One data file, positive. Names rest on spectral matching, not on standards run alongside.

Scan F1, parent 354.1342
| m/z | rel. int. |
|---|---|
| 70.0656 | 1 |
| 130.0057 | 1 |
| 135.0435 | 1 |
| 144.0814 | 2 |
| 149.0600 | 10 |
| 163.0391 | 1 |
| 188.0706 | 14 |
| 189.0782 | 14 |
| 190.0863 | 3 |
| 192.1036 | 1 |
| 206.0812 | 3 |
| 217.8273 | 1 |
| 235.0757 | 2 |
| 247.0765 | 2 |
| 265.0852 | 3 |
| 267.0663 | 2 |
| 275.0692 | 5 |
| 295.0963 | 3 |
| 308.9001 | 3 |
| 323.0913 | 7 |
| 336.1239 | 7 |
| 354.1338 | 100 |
C20H19NO5, [M+H]+: Protopine or an isomer (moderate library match). CN1CCc2cc3c(cc2C(=O)Cc2ccc4c(c2C1)OCO4)OCO3 Could also be 3-methyl-8,10,20,22-tetraoxa-3-azapentacyclo[15.7.0.0,.0,.0,]tetracosa-1(17),5,7(11),12,18,23-hexaen-14-one (CN1Cc2cc3c(cc2CCC(=O)c2cc4c(cc2C1)OCO4)OCO3). Belongs to Protopine alkaloids. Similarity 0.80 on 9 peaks. Elutes at 209 s.
Annotated peaks: 354.1338 = precursor; 336.1239 = C20H18NO4+ (H2O lost); 323.0913 = C19H15O5+ (CH5N lost); 247.0765 = C17H11O2+; 206.0812 = C11H12NO3+; 190.0863 = C11H12NO2+; 189.0782 = C11H11NO2+•; 188.0706 = C11H10NO2+; 149.0600 = C9H9O2+

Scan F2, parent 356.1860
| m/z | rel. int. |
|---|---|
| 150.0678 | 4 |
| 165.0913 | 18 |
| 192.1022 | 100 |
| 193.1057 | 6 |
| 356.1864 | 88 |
C21H25NO4, seen as [M+H]+. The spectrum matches Tetrahydropalmatine, COc1cc2c(cc1OC)C1Cc3ccc(OC)c(OC)c3CN1CC2 (MSI level 2). Belongs to Alkaloids and derivatives > Protoberberine alkaloids and derivatives. Elutes at 191 s.
Annotated peaks: 356.1864 = precursor; 192.1022 = C11H14NO2+; 165.0913 = C10H13O2+

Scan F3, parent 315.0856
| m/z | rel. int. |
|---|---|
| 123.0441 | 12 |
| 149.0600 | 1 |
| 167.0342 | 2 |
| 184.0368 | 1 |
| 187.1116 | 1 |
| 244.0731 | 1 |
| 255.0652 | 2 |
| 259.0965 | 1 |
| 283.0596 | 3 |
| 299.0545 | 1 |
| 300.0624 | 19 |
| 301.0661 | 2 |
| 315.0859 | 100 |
The ion is C17H15O6+. Class: Isoflavonoids. Elutes at 283 s.
Annotated peaks: 315.0859 = precursor; 300.0624 = C16H12O6+•; 299.0545 = C16H11O6+ (CH4 lost); 283.0596 = C16H11O5+ (CH4O lost); 259.0965 = C15H15O4+ (C2O2 lost); 255.0652 = C15H11O4+ (C2H4O2 lost); 167.0342 = C8H7O4+; 149.0600 = C9H9O2+; 123.0441 = C7H7O2+

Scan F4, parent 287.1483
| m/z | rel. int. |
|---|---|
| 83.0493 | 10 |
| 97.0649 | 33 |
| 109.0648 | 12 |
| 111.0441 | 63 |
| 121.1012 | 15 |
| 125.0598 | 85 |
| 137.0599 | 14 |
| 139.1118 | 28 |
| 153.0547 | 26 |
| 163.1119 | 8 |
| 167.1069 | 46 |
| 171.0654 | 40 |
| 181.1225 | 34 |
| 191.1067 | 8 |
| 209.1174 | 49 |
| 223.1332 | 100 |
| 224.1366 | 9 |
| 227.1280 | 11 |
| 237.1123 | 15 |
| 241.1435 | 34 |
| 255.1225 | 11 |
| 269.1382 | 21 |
Level 2: methyl 2-ethyl-4-[(3R,4R,5S)-5-hydroxy-4,5-dimethyl-2-oxooxolan-3-yl]-2-methyl-3-oxobutanoate | C14H22O6 | [M+H]+ | CCC(C)(C(=O)CC1C(=O)OC(C)(O)C1C)C(=O)OC. Belongs to Lipids and lipid-like molecules / Fatty Acyls. Elutes at 305 s.
Annotated peaks: 241.1435 = C13H21O4+ (CH2O2 lost); 237.1123 = C13H17O4+ (CH6O2 lost); 227.1280 = C12H19O4+ (piece *C(C)(CC)C(=O)CC1C(=O)OC(C)(O)C1C); 223.1332 = C13H19O3+ (CH2O2 + H2O lost); 209.1174 = C12H17O3+ (C2H6O3 lost); 191.1067 = C12H15O2+ (C2H8O4 lost); 181.1225 = C11H17O2+; 171.0654 = C8H11O4+ (piece *C(=O)CC1C(=O)OC(C)(O)C1C); 167.1069 = C10H15O2+; 163.1119 = C11H15O+; 153.0547 = C8H9O3+; 139.1118 = C9H15O+; 137.0599 = C8H9O2+; 125.0598 = C7H9O2+; 121.1012 = C9H13+; 111.0441 = C6H7O2+; 109.0648 = C7H9O+; 97.0649 = C6H9O+; 83.0493 = C5H7O+

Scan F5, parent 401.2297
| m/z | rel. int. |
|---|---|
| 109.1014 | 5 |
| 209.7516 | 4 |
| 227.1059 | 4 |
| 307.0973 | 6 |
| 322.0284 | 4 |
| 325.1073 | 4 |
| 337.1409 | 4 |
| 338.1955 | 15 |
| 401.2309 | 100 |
No annotation. Elutes at 334 s.

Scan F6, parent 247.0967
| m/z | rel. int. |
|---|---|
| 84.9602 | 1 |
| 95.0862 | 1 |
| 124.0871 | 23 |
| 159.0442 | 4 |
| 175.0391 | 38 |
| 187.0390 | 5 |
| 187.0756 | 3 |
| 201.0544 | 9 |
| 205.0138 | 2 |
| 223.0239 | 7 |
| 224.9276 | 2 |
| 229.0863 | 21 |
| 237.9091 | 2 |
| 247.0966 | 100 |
Likely formula C14H14O4 ([M+H]+, ion C14H15O4+). Class: Coumarins and derivatives. Elutes at 271 s.
Annotated peaks: 247.0966 = precursor; 229.0863 = C14H13O3+ (H2O lost); 201.0544 = C12H9O3+ (C2H6O lost); 187.0756 = C12H11O2+ (C2H4O2 lost); 187.0390 = C11H7O3+ (C3H8O lost); 175.0391 = C10H7O3+ (C4H8O lost); 159.0442 = C10H7O2+ (C4H8O2 lost)

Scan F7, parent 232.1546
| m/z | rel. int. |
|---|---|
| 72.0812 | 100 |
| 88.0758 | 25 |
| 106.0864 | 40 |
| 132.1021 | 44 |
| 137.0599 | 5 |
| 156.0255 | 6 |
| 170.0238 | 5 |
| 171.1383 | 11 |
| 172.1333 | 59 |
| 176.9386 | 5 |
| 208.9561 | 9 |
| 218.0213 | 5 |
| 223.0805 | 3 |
Tentative: methyl 2-[(2-hydroxy-3-methylbutanoyl)amino]-3-methylbutanoate [IIN-based: Match] (C11H21NO4, [M+H]+), COC(=O)C(NC(=O)C(O)C(C)C)C(C)C, or a close isomer. Compound class: Carboxylic acids and derivatives. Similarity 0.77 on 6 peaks. Elutes at 254 s.
Annotated peaks: 172.1333 = C9H18NO2+ (C2H4O2 lost); 132.1021 = C6H14NO2+; 72.0812 = C4H10N+

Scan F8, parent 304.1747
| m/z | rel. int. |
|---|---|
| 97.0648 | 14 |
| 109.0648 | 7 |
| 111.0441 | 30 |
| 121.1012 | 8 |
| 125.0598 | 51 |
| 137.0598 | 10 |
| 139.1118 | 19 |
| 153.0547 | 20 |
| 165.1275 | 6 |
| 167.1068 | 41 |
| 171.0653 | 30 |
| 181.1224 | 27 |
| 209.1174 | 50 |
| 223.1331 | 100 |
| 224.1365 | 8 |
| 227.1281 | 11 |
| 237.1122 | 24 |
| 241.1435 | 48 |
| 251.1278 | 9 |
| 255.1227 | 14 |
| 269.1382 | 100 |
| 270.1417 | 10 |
[M+NH4]+ of methyl 2-ethyl-4-[(3R,4R,5S)-5-hydroxy-4,5-dimethyl-2-oxooxolan-3-yl]-2-methyl-3-oxobutanoate (C14H22O6); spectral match. CCC(C)(C(=O)CC1C(=O)OC(C)(O)C1C)C(=O)OC. Class: Fatty Acyls. Elutes at 305 s.
Annotated peaks: 269.1382 = C14H21O5+ (H2O + NH3 lost); 255.1227 = C13H19O5+ (CH7NO lost); 251.1278 = C14H19O4+ (2 H2O + NH3 lost); 241.1435 = C13H21O4+ (CH5NO2 lost); 237.1122 = C13H17O4+ (CH9NO2 lost); 227.1281 = C12H19O4+ (piece *C(C)(CC)C(=O)CC1C(=O)OC(C)(O)C1C); 223.1331 = C13H19O3+ (CH7NO3 lost); 209.1174 = C12H17O3+ (C2H9NO3 lost); 181.1224 = C11H17O2+; 171.0653 = C8H11O4+ (piece *C(=O)CC1C(=O)OC(C)(O)C1C); 167.1068 = C10H15O2+; 165.1275 = C11H17O+; 153.0547 = C8H9O3+; 139.1118 = C9H15O+; 137.0598 = C8H9O2+; 125.0598 = C7H9O2+; 121.1012 = C9H13+; 111.0441 = C6H7O2+; 109.0648 = C7H9O+; 97.0648 = C6H9O+

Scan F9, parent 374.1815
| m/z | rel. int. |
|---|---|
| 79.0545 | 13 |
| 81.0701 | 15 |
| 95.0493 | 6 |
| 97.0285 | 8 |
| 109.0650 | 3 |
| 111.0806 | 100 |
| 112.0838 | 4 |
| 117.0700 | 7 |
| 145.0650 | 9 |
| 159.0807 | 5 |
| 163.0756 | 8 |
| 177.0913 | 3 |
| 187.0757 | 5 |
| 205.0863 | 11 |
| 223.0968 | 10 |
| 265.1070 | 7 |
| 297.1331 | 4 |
Putatively [(E)-3-acetyloxy-7-hydroxy-6-methoxy-7-(6-oxo-2,3-dihydropyran-2-yl)hept-4-en-2-yl] acetate (C17H24O8, [M+NH4]+): COC(C=CC(OC(C)=O)C(C)OC(C)=O)C(O)C1CC=CC(=O)O1. (Organic acids and derivatives > Carboxylic acids and derivatives). Elutes at 212 s.
Annotated peaks: 297.1331 = C15H21O6+ (C2H7NO2 lost); 265.1070 = C14H17O5+; 223.0968 = C12H15O4+; 205.0863 = C12H13O3+; 187.0757 = C12H11O2+; 177.0913 = C11H13O2+; 163.0756 = C10H11O2+; 159.0807 = C11H11O+; 145.0650 = C10H9O+; 117.0700 = C9H9+; 111.0806 = C7H11O+; 109.0650 = C7H9O+; 97.0285 = C5H5O2+ (piece *C1CC=CC(=O)O1); 95.0493 = C6H7O+; 81.0701 = C6H9+; 79.0545 = C6H7+

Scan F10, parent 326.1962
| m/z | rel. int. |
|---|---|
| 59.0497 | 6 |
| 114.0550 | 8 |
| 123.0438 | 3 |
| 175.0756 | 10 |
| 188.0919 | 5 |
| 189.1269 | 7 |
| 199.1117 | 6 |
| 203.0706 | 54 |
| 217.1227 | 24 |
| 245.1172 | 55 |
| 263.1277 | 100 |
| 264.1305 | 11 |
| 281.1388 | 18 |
Likely formula C17H24O5 ([M+NH4]+, ion C17H28NO5+). Class: Prenol lipids. Elutes at 262 s.
Annotated peaks: 281.1388 = C15H21O5+ (C2H7N lost); 263.1277 = C15H19O4+ (C2H9NO lost); 245.1172 = C15H17O3+ (C2H11NO2 lost); 217.1227 = C14H17O2+; 199.1117 = C14H15O+; 189.1269 = C13H17O+; 188.0919 = C8H14NO4+; 175.0756 = C11H11O2+; 59.0497 = C3H7O+
Ranked candidates for C17H24O5 [M+NH4]+: CCOC(=O)C1=CC2C(C(C)C)CCC3(CO3)C2C(=O)OC1 (31%); something else (69%)

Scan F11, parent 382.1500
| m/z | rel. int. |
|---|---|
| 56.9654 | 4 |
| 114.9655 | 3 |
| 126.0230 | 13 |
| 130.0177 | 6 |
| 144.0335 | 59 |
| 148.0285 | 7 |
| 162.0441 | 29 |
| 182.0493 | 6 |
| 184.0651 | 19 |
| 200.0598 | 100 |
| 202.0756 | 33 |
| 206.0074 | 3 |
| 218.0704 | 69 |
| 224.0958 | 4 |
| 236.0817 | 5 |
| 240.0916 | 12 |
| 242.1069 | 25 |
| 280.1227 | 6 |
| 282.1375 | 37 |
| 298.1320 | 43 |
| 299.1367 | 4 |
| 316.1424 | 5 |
Unassigned. Elutes at 222 s.

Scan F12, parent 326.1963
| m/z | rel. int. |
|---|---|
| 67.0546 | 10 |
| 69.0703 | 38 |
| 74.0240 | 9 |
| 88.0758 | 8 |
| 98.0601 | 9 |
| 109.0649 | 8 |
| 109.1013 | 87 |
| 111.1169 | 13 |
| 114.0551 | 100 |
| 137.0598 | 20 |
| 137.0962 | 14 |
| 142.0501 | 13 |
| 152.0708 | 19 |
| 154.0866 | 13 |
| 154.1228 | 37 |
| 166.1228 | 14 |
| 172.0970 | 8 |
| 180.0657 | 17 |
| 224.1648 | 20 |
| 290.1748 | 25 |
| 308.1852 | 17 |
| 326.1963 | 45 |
The ion is C17H28NO5+. Elutes at 222 s.
Annotated peaks: 326.1963 = precursor; 308.1852 = C17H26NO4+ (H2O lost); 290.1748 = C17H24NO3+ (2 H2O lost); 224.1648 = C13H22NO2+; 180.0657 = C9H10NO3+; 172.0970 = C8H14NO3+; 166.1228 = C10H16NO+; 154.1228 = C9H16NO+; 154.0866 = C8H12NO2+; 152.0708 = C8H10NO2+; 142.0501 = C6H8NO3+; 137.0962 = C9H13O+; 137.0598 = C8H9O2+; 114.0551 = C5H8NO2+; 111.1169 = C8H15+; 109.1013 = C8H13+; 109.0649 = C7H9O+; 98.0601 = C5H8NO+; 88.0758 = C4H10NO+; 74.0240 = C2H4NO2+; 69.0703 = C5H9+; 67.0546 = C5H7+

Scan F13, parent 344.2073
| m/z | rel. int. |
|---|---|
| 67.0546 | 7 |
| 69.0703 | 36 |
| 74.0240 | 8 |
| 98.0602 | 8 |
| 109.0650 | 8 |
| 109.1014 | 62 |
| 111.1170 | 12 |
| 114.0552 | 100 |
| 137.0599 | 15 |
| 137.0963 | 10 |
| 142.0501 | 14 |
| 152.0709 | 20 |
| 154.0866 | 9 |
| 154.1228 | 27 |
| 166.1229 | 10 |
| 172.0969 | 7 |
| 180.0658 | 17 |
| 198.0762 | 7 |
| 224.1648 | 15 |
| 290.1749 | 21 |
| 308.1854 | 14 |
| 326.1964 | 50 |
Level 2: 3-hydroxy-6-[[(E)-3-hydroxy-2,4-dimethylhept-4-enoyl]amino]-2,4-dimethyl-5-oxohexanoic acid | C17H29NO6 | [M+H]+ | CCC=C(C)C(O)C(C)C(=O)NCC(=O)C(C)C(O)C(C)C(=O)O. (Organic acids and derivatives / Hydroxy acids and derivatives). Elutes at 222 s.
Annotated peaks: 326.1964 = C17H28NO5+ (H2O lost); 308.1854 = C17H26NO4+ (2 H2O lost); 290.1749 = C17H24NO3+ (3 H2O lost); 224.1648 = C13H22NO2+; 198.0762 = C9H12NO4+; 180.0658 = C9H10NO3+; 172.0969 = C8H14NO3+; 166.1229 = C10H16NO+; 154.1228 = C9H16NO+; 154.0866 = C8H12NO2+; 152.0709 = C8H10NO2+; 142.0501 = C6H8NO3+; 137.0963 = C9H13O+; 137.0599 = C8H9O2+; 114.0552 = C5H8NO2+; 111.1170 = C8H15+; 109.1014 = C8H13+; 109.0650 = C7H9O+; 98.0602 = C5H8NO+; 74.0240 = C2H4NO2+; 69.0703 = C5H9+ (piece *C(C)=CCC); 67.0546 = C5H7+

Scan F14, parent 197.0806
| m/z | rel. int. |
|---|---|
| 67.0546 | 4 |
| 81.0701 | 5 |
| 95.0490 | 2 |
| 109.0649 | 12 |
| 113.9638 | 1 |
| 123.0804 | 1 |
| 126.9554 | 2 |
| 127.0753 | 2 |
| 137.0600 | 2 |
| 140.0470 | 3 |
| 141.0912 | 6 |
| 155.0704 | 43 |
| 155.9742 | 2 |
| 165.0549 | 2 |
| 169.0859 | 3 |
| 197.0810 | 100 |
The ion is C10H13O4+. Class: Organooxygen compounds. Possibly formed in the source. Elutes at 304 s.
Annotated peaks: 197.0810 = precursor; 169.0859 = C9H13O3+ (CO lost); 165.0549 = C9H9O3+ (CH4O lost); 155.0704 = C8H11O3+ (C2H2O lost); 141.0912 = C8H13O2+ (C2O2 lost); 137.0600 = C8H9O2+ (C2H4O2 lost); 109.0649 = C7H9O+ (C3H4O3 lost); 95.0490 = C6H7O+; 81.0701 = C6H9+; 67.0546 = C5H7+

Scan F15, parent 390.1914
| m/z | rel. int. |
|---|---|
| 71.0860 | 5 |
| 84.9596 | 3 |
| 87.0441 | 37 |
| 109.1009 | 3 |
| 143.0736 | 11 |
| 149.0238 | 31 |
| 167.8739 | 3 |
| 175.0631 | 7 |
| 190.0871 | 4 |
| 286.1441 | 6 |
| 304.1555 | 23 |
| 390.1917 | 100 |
The ion is best explained as C21H28NO6+. Elutes at 315 s.
Annotated peaks: 390.1917 = precursor; 304.1555 = C17H22NO4+ (C4H6O2 lost); 286.1441 = C17H20NO3+; 190.0871 = C11H12NO2+; 175.0631 = C10H9NO2+•; 149.0238 = C8H5O3+; 109.1009 = C8H13+; 87.0441 = C4H7O2+; 71.0860 = C5H11+

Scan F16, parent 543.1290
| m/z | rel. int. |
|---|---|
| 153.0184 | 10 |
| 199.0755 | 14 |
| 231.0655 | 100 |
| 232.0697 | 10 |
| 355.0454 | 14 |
[M+H]+ of C30H22O10; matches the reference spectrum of O=C1Oc2cc(O)cc(O)c2C(c2ccc(O)cc2)C1C1C(=O)Oc2cc(O)cc(O)c2C1c1ccc(O)cc1. (Neoflavonoids). Elutes at 259 s.
Annotated peaks: 355.0454 = C18H11O8+; 231.0655 = C13H11O4+; 199.0755 = C13H11O2+; 153.0184 = C7H5O4+

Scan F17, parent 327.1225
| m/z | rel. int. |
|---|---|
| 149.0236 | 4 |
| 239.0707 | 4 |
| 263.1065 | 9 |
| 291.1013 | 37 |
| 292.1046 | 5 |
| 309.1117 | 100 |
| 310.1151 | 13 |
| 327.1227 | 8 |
The ion is C19H19O5+. Elutes at 348 s.
Annotated peaks: 327.1227 = precursor; 309.1117 = C19H17O4+ (H2O lost); 291.1013 = C19H15O3+ (2 H2O lost); 263.1065 = C18H15O2+ (CH2O2 + H2O lost); 239.0707 = C15H11O3+ (C4H8O2 lost); 149.0236 = C8H5O3+

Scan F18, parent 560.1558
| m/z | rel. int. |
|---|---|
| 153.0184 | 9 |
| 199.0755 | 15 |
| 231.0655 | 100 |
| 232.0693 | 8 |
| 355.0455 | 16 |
Level 2: C30H22O10 | [M+NH4]+ | O=C1Oc2cc(O)cc(O)c2C(c2ccc(O)cc2)C1C1C(=O)Oc2cc(O)cc(O)c2C1c1ccc(O)cc1. Class: Phenylpropanoids and polyketides > Neoflavonoids. Elutes at 260 s.
Annotated peaks: 355.0455 = C18H11O8+; 231.0655 = C13H11O4+; 199.0755 = C13H11O2+; 153.0184 = C7H5O4+

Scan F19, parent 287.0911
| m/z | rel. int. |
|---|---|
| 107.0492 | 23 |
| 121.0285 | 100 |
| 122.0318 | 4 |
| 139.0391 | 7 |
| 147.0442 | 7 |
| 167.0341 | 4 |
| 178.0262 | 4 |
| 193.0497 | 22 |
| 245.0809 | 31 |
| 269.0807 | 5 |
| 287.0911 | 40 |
Level 2: licochalcone B | C16H14O5 | [M+H]+ | COc1c(C=CC(=O)c2ccc(O)cc2)ccc(O)c1O A positional isomer or stereoisomer could give the same spectrum. Belongs to Linear 1,3-diarylpropanoids. Elutes at 246 s.
Annotated peaks: 287.0911 = precursor; 269.0807 = C16H13O4+ (H2O lost); 245.0809 = C14H13O4+ (C2H2O lost); 193.0497 = C10H9O4+ (piece *C(=O)C=Cc1ccc(O)c(O)c1OC); 167.0341 = C8H7O4+; 147.0442 = C9H7O2+ coumaroyl acylium; 139.0391 = C7H7O3+ (piece *c1ccc(O)c(O)c1OC); 121.0285 = C7H5O2+ (piece *C(=O)c1ccc(O)cc1); 107.0492 = C7H7O+

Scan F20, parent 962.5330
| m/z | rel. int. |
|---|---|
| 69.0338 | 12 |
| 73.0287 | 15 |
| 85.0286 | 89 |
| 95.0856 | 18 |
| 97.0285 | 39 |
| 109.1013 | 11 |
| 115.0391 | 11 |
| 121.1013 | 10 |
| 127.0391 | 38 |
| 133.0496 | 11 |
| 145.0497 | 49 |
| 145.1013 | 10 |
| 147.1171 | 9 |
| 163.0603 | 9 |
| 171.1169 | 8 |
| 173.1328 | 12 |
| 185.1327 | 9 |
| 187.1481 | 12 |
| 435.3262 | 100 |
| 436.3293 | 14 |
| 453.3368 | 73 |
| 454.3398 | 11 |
[M+NH4]+ of C47H76O19; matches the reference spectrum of C1(OC2CCC34CC35CC(O)C3(C)C(C(C)CCC=C(C)C(=O)OC6OC(CO)C(O)C(O)C6O)CC(O)C3(C)C5CCC4C2(C)C)OC(COC2OCC(O)C(O)C2O)C(O)C(O)C1O. A positional isomer or stereoisomer could give the same spectrum. Belongs to Lipids and lipid-like molecules / Steroids and steroid derivatives. Elutes at 252 s.
Annotated peaks: 453.3368 = C30H45O3+; 435.3262 = C30H43O2+; 187.1481 = C14H19+; 185.1327 = C14H17+; 173.1328 = C13H17+; 171.1169 = C13H15+; 163.0603 = C6H11O5+; 147.1171 = C11H15+; 145.1013 = C11H13+; 145.0497 = C6H9O4+; 133.0496 = C5H9O4+; 127.0391 = C6H7O3+; 121.1013 = C9H13+; 115.0391 = C5H7O3+; 109.1013 = C8H13+; 97.0285 = C5H5O2+; 95.0856 = C7H11+; 85.0286 = C4H5O2+; 73.0287 = C3H5O2+; 69.0338 = C4H5O+

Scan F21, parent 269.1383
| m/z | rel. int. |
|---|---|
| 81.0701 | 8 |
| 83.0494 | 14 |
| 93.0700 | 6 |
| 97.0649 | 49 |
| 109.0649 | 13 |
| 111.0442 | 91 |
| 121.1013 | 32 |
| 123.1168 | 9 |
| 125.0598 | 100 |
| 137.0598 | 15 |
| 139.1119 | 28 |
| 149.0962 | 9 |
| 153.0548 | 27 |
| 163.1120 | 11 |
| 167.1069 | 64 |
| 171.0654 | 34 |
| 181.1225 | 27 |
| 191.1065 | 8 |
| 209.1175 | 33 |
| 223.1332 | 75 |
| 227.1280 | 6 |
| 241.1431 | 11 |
The ion is C14H21O5+. Elutes at 302 s.
Annotated peaks: 241.1431 = C13H21O4+ (CO lost); 227.1280 = C12H19O4+ (C2H2O lost); 223.1332 = C13H19O3+ (CH2O2 lost); 209.1175 = C12H17O3+ (C2H4O2 lost); 191.1065 = C12H15O2+ (C2H6O3 lost); 181.1225 = C11H17O2+ (C3H4O3 lost); 171.0654 = C8H11O4+ (C6H10O lost); 167.1069 = C10H15O2+; 163.1120 = C11H15O+; 153.0548 = C8H9O3+; 149.0962 = C10H13O+; 139.1119 = C9H15O+; 137.0598 = C8H9O2+; 125.0598 = C7H9O2+; 123.1168 = C9H15+; 121.1013 = C9H13+; 111.0442 = C6H7O2+; 109.0649 = C7H9O+; 97.0649 = C6H9O+; 93.0700 = C7H9+; 83.0494 = C5H7O+; 81.0701 = C6H9+

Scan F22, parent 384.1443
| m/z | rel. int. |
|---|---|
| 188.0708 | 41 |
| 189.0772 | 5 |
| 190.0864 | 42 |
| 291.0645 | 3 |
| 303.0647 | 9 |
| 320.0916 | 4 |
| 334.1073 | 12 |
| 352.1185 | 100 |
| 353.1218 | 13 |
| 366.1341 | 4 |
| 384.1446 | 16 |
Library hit: Rhoeadine; C21H21NO6; [M+H]+; COC1OC2c3cc4c(cc3CCN(C)C2c2ccc3c(c21)OCO3)OCO4. (Alkaloids and derivatives / Rhoeadine alkaloids). Elutes at 186 s.
Annotated peaks: 384.1446 = precursor; 366.1341 = C21H20NO5+ (H2O lost); 352.1185 = C20H18NO5+ (CH4O lost); 334.1073 = C20H16NO4+ (CH6O2 lost); 320.0916 = C19H14NO4+ (C2H8O2 lost); 303.0647 = C19H11O4+ (C2H11NO2 lost); 291.0645 = C18H11O4+ (C3H11NO2 lost); 190.0864 = C11H12NO2+; 188.0708 = C11H10NO2+

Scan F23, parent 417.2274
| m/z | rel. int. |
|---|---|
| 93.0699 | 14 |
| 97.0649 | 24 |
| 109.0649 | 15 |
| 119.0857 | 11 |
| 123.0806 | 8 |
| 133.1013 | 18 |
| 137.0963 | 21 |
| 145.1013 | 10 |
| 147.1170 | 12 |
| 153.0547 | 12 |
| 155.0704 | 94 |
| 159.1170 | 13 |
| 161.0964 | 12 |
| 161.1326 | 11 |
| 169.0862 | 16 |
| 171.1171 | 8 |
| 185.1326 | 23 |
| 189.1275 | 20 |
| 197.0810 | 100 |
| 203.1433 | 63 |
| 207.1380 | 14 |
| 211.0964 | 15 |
The ion is C24H33O6+. Elutes at 307 s.
Annotated peaks: 211.0964 = C11H15O4+; 207.1380 = C13H19O2+; 203.1433 = C14H19O+; 197.0810 = C10H13O4+; 189.1275 = C13H17O+; 185.1326 = C14H17+; 171.1171 = C13H15+; 169.0862 = C9H13O3+; 161.1326 = C12H17+; 161.0964 = C11H13O+; 159.1170 = C12H15+; 155.0704 = C8H11O3+; 153.0547 = C8H9O3+; 147.1170 = C11H15+; 145.1013 = C11H13+; 137.0963 = C9H13O+; 133.1013 = C10H13+; 123.0806 = C8H11O+; 119.0857 = C9H11+; 109.0649 = C7H9O+; 97.0649 = C6H9O+; 93.0699 = C7H9+

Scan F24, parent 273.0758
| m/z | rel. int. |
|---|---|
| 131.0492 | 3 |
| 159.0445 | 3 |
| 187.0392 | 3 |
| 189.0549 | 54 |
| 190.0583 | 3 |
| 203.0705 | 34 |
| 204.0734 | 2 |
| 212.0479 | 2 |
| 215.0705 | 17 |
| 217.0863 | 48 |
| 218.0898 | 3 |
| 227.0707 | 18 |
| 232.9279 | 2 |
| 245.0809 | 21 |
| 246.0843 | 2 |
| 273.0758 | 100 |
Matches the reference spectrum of 7-methoxy-8-(3-methyl-5-oxo-2H-furan-4-yl)chromen-2-one. Formula C15H12O5, ion [M+H]+, structure COc1ccc2ccc(=O)oc2c1C1=C(C)COC1=O. Class: Coumarins and derivatives. Elutes at 212 s.
Annotated peaks: 273.0758 = precursor; 245.0809 = C14H13O4+ (CO lost); 227.0707 = C14H11O3+ (CH2O2 lost); 217.0863 = C13H13O3+ (C2O2 lost); 215.0705 = C13H11O3+ (C2H2O2 lost); 203.0705 = C12H11O3+ (C3H2O2 lost); 189.0549 = C11H9O3+ (C4H4O2 lost); 187.0392 = C11H7O3+ (C4H6O2 lost); 159.0445 = C10H7O2+; 131.0492 = C9H7O+

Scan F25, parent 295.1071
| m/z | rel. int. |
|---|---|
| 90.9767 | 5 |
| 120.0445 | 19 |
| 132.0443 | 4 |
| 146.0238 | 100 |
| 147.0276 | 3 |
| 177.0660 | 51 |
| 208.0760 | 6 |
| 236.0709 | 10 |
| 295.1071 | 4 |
[M+H]+ of cyclopenin (C17H14N2O3); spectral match. CN1C(=O)c2ccccc2NC(=O)C12OC2c1ccccc1. Compound class: Organoheterocyclic compounds / Benzodiazepines. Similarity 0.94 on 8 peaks. Elutes at 281 s.
Annotated peaks: 295.1071 = precursor; 236.0709 = C15H10NO2+ (C2H5NO lost); 208.0760 = C14H10NO+ (C3H5NO2 lost); 177.0660 = C9H9N2O2+; 132.0443 = C8H6NO+; 120.0445 = C7H6NO+

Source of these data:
MS platform: Q-Exactive plus
Run type: standard
Method: MS1 resolution 35K, TOP4
Material: NIH standard mixture
Dose: concentration level 1
Dataset: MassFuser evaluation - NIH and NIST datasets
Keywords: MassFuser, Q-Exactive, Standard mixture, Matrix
